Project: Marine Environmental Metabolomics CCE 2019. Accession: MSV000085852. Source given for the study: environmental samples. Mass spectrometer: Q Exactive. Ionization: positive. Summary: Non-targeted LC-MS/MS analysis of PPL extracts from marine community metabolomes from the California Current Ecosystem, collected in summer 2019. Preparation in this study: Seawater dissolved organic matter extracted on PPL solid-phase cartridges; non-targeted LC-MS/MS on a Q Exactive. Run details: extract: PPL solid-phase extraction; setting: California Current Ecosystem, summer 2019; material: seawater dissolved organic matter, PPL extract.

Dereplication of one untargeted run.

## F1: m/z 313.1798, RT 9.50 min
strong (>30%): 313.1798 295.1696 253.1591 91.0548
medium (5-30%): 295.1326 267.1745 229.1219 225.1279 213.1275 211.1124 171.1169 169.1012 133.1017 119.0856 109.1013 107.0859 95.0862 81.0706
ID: Composition C20H25O3+; not identified further. Estimated probability 0.99.

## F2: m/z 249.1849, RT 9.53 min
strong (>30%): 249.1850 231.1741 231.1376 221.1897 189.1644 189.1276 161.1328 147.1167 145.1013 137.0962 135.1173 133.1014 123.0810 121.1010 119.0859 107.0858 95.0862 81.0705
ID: Composition C16H25O2+; not identified further. Estimated probability 1.00.

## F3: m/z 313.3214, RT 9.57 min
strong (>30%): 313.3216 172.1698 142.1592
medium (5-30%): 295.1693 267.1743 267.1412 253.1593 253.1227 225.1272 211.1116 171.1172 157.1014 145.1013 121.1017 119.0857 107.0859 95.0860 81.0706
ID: C19H41N2O+; most likely C19H40N2O as [M+H]+. No structure assigned. Likely class: Carboxylic acids and derivatives. Estimated probability 0.94.

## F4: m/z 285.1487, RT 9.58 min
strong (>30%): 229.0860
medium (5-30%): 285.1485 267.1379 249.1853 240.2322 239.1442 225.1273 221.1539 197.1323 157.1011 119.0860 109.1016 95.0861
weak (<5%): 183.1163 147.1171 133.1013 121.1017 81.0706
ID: Composition C18H21O3+; not identified further. Estimated probability 1.00.

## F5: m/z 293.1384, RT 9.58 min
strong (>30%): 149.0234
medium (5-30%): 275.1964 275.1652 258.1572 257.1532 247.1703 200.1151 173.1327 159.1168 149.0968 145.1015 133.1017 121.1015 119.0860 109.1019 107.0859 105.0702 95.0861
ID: Composition C16H21O5+; not identified further. Estimated probability 0.94.

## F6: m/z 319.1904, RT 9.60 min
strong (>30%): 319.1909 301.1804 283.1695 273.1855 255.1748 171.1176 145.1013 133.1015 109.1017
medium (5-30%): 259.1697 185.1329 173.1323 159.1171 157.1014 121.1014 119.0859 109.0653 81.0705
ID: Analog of parthenolide (C=C1C(=O)OC2C1CCC(C)=CCCC1(C)OC21); mass difference +70.0419, +C4H6O. Likely C19H26O4, observed as [M+H]+. Treat the relationship as a lead only.

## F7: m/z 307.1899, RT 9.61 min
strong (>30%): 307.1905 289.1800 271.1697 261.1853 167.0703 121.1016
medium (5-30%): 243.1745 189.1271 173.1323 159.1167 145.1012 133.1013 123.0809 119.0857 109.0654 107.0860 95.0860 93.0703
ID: Composition C18H27O4+; not identified further. Estimated probability 1.00.

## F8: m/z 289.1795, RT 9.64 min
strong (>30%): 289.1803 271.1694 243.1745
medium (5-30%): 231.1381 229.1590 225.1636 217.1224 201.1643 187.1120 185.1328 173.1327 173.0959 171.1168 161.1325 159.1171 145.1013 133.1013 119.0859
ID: Composition C18H25O3+; not identified further. Estimated probability 0.98. Possibly an in-source product of F7.
